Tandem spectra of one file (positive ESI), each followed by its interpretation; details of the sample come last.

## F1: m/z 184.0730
91.0547:279 95.0499:163 98.9837:851[H4O4P+ (C5H11N lost)] 107.0510:128 118.0653:131 119.0487:198 123.0434:177 124.9995:999[C2H6O4P+ (C3H9N lost)] 136.0759:886 184.0738:423
Call: Ion formula C5H15NO4P+; adduct and structure open. (p = 0.99). It comes off at 0.3 min.

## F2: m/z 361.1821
112.0380:289[C5H6NO2+] 116.0700:470[C5H10NO2+] 130.0979:302[C5H12N3O+] 152.0559:344 158.0929:600 172.1042:347 173.0925:426[C7H13N2O3+] 175.1184:386[C6H15N4O2+] 215.1142:545[C8H15N4O3+] 361.1819:999[precursor]
Call: C13H25N6O6+; most likely C13H24N6O6 as [M+H]+. No structure assigned. (p = 0.95). It comes off at 0.3 min.

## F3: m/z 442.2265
110.0728:171 116.0701:329[C5H10NO2+] 131.0806:267[C5H11N2O2+] 141.1005:855 169.0960:999[C8H13N2O2+] 187.1070:393[C8H15N2O3+] 256.1273:271[C11H18N3O4+] 284.1584:304[C13H22N3O4+] 285.1617:199 327.1598:176
Call: C19H32N5O7+; most likely C19H31N5O7 as [M+H]+. No structure assigned. Likely class: Polypeptides. (p = 0.90). It comes off at 0.6 min.
Structure candidates for C19H31N5O7 [M+H]+, most likely first: CC(N)C(=O)NC(CO)C(=O)N1CCCC1C(=O)NC(C)C(=O)N1CCCC1C(=O)O (in silico) (11%); CC(NC(=O)C1CCCN1C(=O)C(C)NC(=O)C(N)CO)C(=O)N1CCCC1C(=O)O (in silico) (6%); other (83%)

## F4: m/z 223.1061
95.1042:42 98.9543:47 103.0550:246[C8H7+] 107.0490:64[C7H7O+] 118.0644:39 120.0474:54 120.0800:999[C8H10N+] 121.0832:48 141.9596:41 166.0865:106[C9H12NO2+ (C2H3NO lost)]
Call: C11H15N2O3+; most likely C11H14N2O3 as [M+H]+. No structure assigned. (p = 0.91). It comes off at 1.0 min.
Structure candidates for C11H14N2O3 [M+H]+, most likely first: Glycyl-phenylalanine, NCC(=O)NC(Cc1ccccc1)C(=O)O (28%); 2-(methylcarbamoylamino)-3-phenylpropanoic acid, CNC(=O)NC(Cc1ccccc1)C(=O)O (3%); other (69%)

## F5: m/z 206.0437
118.0640:980[C8H8N+ (C2O4 lost)] 119.0690:251 132.0438:775[C8H6NO+ (C2H2O3 lost)] 142.0647:323 143.0726:613 144.0795:682 146.0607:999 160.0391:407[C9H6NO2+ (CH2O2 lost)] 178.0493:491[C9H8NO3+ (CO lost)] 188.0686:238
Call: C10H8NO4+; most likely C10H7NO4 as [M+H]+. No structure assigned. (p = 0.97). It comes off at 1.1 min.
Structure candidates for C10H7NO4 [M+H]+, most likely first: xanthurenic acid, O=C(O)c1cc(O)c2cccc(O)c2n1 (23%); 3-hydroxykynurenic acid, O=C(O)c1[nH]c2ccccc2c(=O)c1O (3%); other (74%)

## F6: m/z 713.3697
129.0999:577 169.0936:417 171.1107:381 173.1263:999 201.1301:436 211.1417:387 226.1202:400 235.1068:425 489.2120:346 681.3607:419[C38H46FN8O3+ (CHF lost)]
Call: Formula only (level 4): C39H46F2N8O3, [M+H]+. It comes off at 4.8 min.

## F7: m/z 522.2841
120.0801:119[C8H10N+] 129.1004:99 143.1165:104 148.0032:999 161.1320:132[C12H17+] 340.2581:97[C21H35NNaO+] 486.2642:426 487.2670:192 504.2704:358[C26H43NNaO5S+ (H2O lost)] 522.2839:159[precursor]
Call: Ion formula C26H45NNaO6S+; adduct and structure open. (p = 1.00). It comes off at 5.4 min.
Structure candidates for C26H45NO6S [M+Na]+, most likely first: Taurodeoxycholic acid, CC(CCC(=O)NCCS(=O)(=O)O)C1CCC2C3CCC4CC(O)CCC4(C)C3CC(O)C12C (11%); Taurochenodeoxycholic acid, CC(CCC(=O)NCCS(=O)(=O)O)C1CCC2C3C(O)CC4CC(O)CCC4(C)C3CCC12C (5%); other (84%)

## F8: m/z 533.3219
126.0225:131[C2H8NO3S+] 319.2408:172 337.2535:473 338.2562:128 462.2646:999[C26H40NO4S+ (H9NO3 lost)] 463.2670:210 480.2709:120 500.2130:319 501.2181:165 518.2211:125
Call: [M+NH4]+ of C26H45NO7S: Taurocholic acid, CC(CCC(=O)NCCS(=O)(=O)O)C1CCC2C3C(O)CC4CC(O)CCC4(C)C3CC(O)C12C, or an isomer much like it. Likely class: Steroids and steroid derivatives. (p = 0.97). It comes off at 5.8 min.
Structure candidates for C26H45NO7S [M+NH4]+, most likely first: Taurocholic acid, CC(CCC(=O)NCCS(=O)(=O)O)C1CCC2C3C(O)CC4CC(O)CCC4(C)C3CC(O)C12C (36%); CC(CCC(=O)NCCS(=O)(=O)O)C1CCC2C3(O)CCC4CC(O)CCC4(C)C3CC(O)C12C (6%); CC1CC(O)CC2CC(O)C3C(CC(O)C4(C)C(C(C)CCC(=O)NCCS(=O)(=O)O)CCC34)C12 (5%); CC(CCC(=O)NCCS(=O)(=O)O)C1CCC2C3CC(O)C4CC(O)CCC4(C)C3CC(O)C12C (4%); other (49%)

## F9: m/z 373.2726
133.1008:231[C10H13+] 145.0979:219 157.1011:216[C12H13+] 159.1151:385[C12H15+] 161.1310:377[C12H17+] 175.1124:229[C12H15O+] 190.1666:252 213.1602:248 337.2366:227 355.2616:999[C24H35O2+ (H2O lost)]
Call: Ion formula C24H37O3+; adduct and structure open. Likely class: Steroids and steroid derivatives. (p = 0.99). It comes off at 6.3 min.

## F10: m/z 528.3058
105.0701:193[C8H9+] 117.0693:127[C9H9+] 131.0850:172[C10H11+] 161.1280:153 184.0726:184 385.2687:222[C18H42O6P+] 387.2866:999[C25H39O3+] 388.2897:529 389.2954:132 471.2366:131
Call: Ion formula C27H47NO7P+; adduct and structure open. Likely class: Glycerophospholipids. (p = 0.97). It comes off at 8.6 min.

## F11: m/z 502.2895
120.9647:122 184.0742:233 339.2837:253[C19H40NaO3+] 361.2720:333[C21H38NaO3+] 441.2325:165[C21H39NaO6P+ (C2H7NO lost)] 443.2531:222 445.2725:289[C23H42O6P+ (H4NNaO lost)] 459.2458:999[C21H41NaO7P+ (C2H5N lost)] 460.2515:407 502.2913:129[precursor]
Call: Ion formula C23H46NNaO7P+; adduct and structure open. Likely class: Glycerophospholipids. (p = 0.98). It comes off at 8.9 min.

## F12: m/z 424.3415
119.0845:34[C9H11+] 144.1011:198[C7H14NO2+] 147.1154:62[C11H15+] 149.1301:60 184.0713:36 245.2237:62[C18H29+] 263.2372:34[C18H31O+] 317.1768:56 335.1854:84 424.3410:999[precursor]
Call: Ion formula C25H46NO4+; adduct and structure open. (p = 1.00). It comes off at 8.9 min.

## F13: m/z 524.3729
104.1076:236[C5H14NO+] 125.0003:68[C2H6O4P+] 184.0744:999 185.0762:72 258.1100:26 341.3044:128[C21H41O3+] 342.3078:26 506.3594:49[C26H53NO6P+ (H2O lost)] 524.3717:224[precursor]
Call: [M+H]+ of LPC 18:0, C26H54NO7P; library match, given at the level the spectrum supports. It comes off at 9.4 min.

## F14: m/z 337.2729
93.0694:159[C7H9+] 95.0854:718[C7H11+] 105.0699:148[C8H9+] 109.1026:394 119.0848:213[C9H11+] 123.1184:339 133.0998:280[C10H13+] 137.1293:212 147.1154:173[C11H15+] 337.2729:999[precursor]
Call: Ion formula C21H37O3+; adduct and structure open. (p = 0.98). It comes off at 10.1 min.
Structure candidates for C21H36O3 [M+H]+, most likely first: Pregnanetriol, CC(O)C1(O)CCC2C3CCC4CC(O)CCC4(C)C3CCC21C (7%); other (93%)

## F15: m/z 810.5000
184.0727:638 319.1917:858 320.1939:120 337.2030:722 338.2089:147 355.2186:115 393.2283:543 394.2320:188 456.2262:999[C26H35NO4P+] 457.2276:201
Call: Precursor ion composition C47H73NO8P+; no structure assigned. It comes off at 10.2 min.

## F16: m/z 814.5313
184.0728:999 185.0763:121 321.2084:159 339.2216:227 340.2223:123[C15H35NO5P+] 357.2294:93 395.2451:191 458.2414:544[C26H37NO4P+] 459.2437:138 629.5482:67[C41H73O4+]
Call: The ion is best explained as C47H77NO8P+. It comes off at 10.7 min.

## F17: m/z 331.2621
105.0714:379 107.0845:364[C8H11+] 119.0847:438[C9H11+] 131.0856:370[C10H11+] 133.0997:999[C10H13+] 135.1175:320[C10H15+] 147.1159:487[C11H15+] 159.1140:299 161.1317:336[C12H17+] 331.2601:565[precursor]
Call: Ion formula C22H35O2+; adduct and structure open. (p = 1.00). It comes off at 11.1 min.

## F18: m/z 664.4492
201.1452:96 319.1923:95 337.2048:137 383.3671:98 385.1826:96[C21H23F2N4O+] 523.4316:999 524.4403:264 525.4455:147 646.4380:134[C38H54F2N7+ (H2O lost)] 661.4507:86
Call: Ion C38H56F2N7O+; neutral C38H55F2N7O, RDBE 14; structure open. It comes off at 11.2 min.

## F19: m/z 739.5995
184.0706:26 379.2794:139[C21H40NaO4+] 380.2797:67 381.2958:999 381.3712:24 382.2992:333 383.3044:50 482.2447:22
Call: Ion formula C42H84NaO8+; adduct and structure open. (p = 0.95). It comes off at 11.4 min.

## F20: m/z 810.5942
146.9820:217[C2H5NaO4P+] 184.0732:999 603.5275:87 625.5123:104 627.5304:78 628.5298:71 749.5064:126 751.5137:124 808.5872:82 810.5923:108
Call: Ion formula C44H86NNaO8P+; adduct and structure open. Likely class: Glycerophospholipids. (p = 0.95). It comes off at 12.1 min.

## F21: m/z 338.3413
95.0847:554[C7H11+] 107.0855:694[C8H11+] 111.0803:770 121.1001:839[C9H13+] 135.1164:847[C10H15+] 139.1108:733[C9H15O+] 149.1305:766 303.3027:869[C22H39+ (H2O + NH3 lost)] 321.3132:613[C22H41O+ (NH3 lost)] 338.3394:999[precursor]
Call: C22H43NO, [M+H]+: FA 22:1 amide or an isomer (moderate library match). Double-bond position and branching are not determined. It comes off at 12.3 min.

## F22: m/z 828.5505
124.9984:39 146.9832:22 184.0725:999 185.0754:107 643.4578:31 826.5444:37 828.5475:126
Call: C48H79NO8P+; most likely C48H78NO8P as [M+H]+. No structure assigned. Likely class: Glycerophospholipids. (p = 0.95). It comes off at 12.6 min.

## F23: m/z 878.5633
146.9810:173 184.0728:999 185.0734:82 693.4843:383 694.4881:209[C43H69NO4P+] 695.4922:77 817.4728:155 818.4786:137 876.5449:209 878.5625:145[precursor]
Call: Lipid PC 44:12 (C52H80NO8P, [M+H]+); chains and positions are not fixed. (p = 0.91). It comes off at 12.8 min.

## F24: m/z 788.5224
125.0002:29 131.0872:24 184.0730:999 185.0754:85 263.2359:30 603.5286:25 605.5486:31 647.5005:375[C43H67O4+] 648.5054:174 649.5063:56
Call: Ion formula C45H75NO8P+; adduct and structure open. Likely class: Glycerophospholipids. (p = 0.92). It comes off at 12.8 min.

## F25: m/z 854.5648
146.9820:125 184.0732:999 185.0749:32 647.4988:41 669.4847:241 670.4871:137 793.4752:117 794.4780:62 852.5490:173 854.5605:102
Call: C50H81NO8P+; most likely C50H80NO8P as [M+H]+. No structure assigned. Likely class: Glycerophospholipids. (p = 0.90). It comes off at 12.9 min.

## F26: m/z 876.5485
124.9970:62 146.9818:174[C2H5NaO4P+] 147.1152:50 184.0725:999 185.0782:61 693.4852:312 694.4872:273 817.4760:254[C47H71NaO8P+ (C3H9N lost)] 818.4672:82[C46H70NNaO8P+ (C4H10 lost)] 876.5447:229[precursor]
Call: Ion formula C50H80NNaO8P+; adduct and structure open. Likely class: Glycerophospholipids. (p = 0.95). It comes off at 12.9 min.

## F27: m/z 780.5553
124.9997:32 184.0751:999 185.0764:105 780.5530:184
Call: C44H79NO8P+; most likely C44H78NO8P as [M+H]+. No structure assigned. Likely class: Glycerophospholipids. (p = 0.99). It comes off at 12.9 min.

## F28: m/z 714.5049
125.0005:46[C2H6O4P+] 184.0731:999 185.0746:40 252.2692:29 264.2664:150[C18H34N+] 282.2784:27 518.4872:39 536.4992:29 573.4855:235[C37H65O4+] 574.4906:99
Call: Ion formula C39H73NO8P+; adduct and structure open. Likely class: Glycerophospholipids. (p = 0.97). It comes off at 12.9 min.

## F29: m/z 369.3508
109.1003:226[C8H13+] 131.0819:235 133.1000:395[C10H13+] 135.1164:305[C10H15+] 147.1166:999[C11H15+] 159.1166:214[C12H15+] 161.1314:517[C12H17+] 175.1479:240[C13H19+] 184.0728:215 369.3532:386[precursor]
Call: Ion formula C27H45+; adduct and structure open. Likely class: Steroids and steroid derivatives. (p = 0.99). It comes off at 13.2 min.

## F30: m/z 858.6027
125.0001:43[C2H6O4P+] 184.0729:999 185.0754:137 185.1072:23 186.0797:26 313.2741:43[C19H37O3+] 599.4996:60[C39H67O4+] 600.5088:23 858.5995:114[precursor]
Call: Lipid: PC 42:8 (C50H84NO8P, [M+H]+). It comes off at 13.2 min.

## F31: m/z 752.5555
146.9819:184 184.0730:999 359.2559:238[C23H35O3+] 361.2704:490[C23H37O3+] 387.2868:399[C25H39O3+] 389.3039:383[C25H41O3+] 609.5252:280[C41H69O3+] 611.5368:567[C41H71O3+] 612.5480:278[C37H75NO3P+] 613.5549:172[C41H73O3+]
Call: Ion formula C43H79NO7P+; adduct and structure open. Likely class: Glycerophospholipids. (p = 0.92). It comes off at 13.7 min.

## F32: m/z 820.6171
135.0863:48 184.0735:999 185.0767:85 300.2944:122 604.5292:43[C38H70NO4+] 637.5089:48[C35H74O7P+] 638.6071:164[C40H80NO4+] 639.6248:84[C41H83O4+] 677.5499:147 679.5516:118
Call: [M+H]+ of PC O-40:6, C48H86NO7P (rule-based lipid annotation). It comes off at 13.9 min.

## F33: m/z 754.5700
184.0725:999 203.1781:77[C15H23+] 330.2784:56[C22H36NO+] 361.2724:189[C23H37O3+] 362.2776:86 389.3072:69 392.2922:76 613.5496:239[C41H73O3+] 614.5588:127[C37H77NO3P+] 617.5421:64
Call: Ion formula C43H81NO7P+; adduct and structure open. Likely class: Glycerophospholipids. (p = 0.92). It comes off at 14.2 min.

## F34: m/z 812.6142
123.1157:100[C9H15+] 124.9977:121 148.0283:141 183.7963:100 184.0742:999 185.0747:210 363.2719:121 575.4978:98 808.6370:98 809.5750:137
Call: Ion formula C46H87NO8P+; adduct and structure open. (p = 0.98). It comes off at 14.7 min.

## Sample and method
Source: Mus musculus
Acquired on: maXis
Study design: Control mouse dataset with aqueous (A) and organic (B) extraction fractions of numbered samples, plus chow, stool, control and QC samples. Runs are triplicate injections of each sample.
Preparation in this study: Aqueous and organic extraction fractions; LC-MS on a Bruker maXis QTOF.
Extract: aqueous
Dataset: Mouse dataset
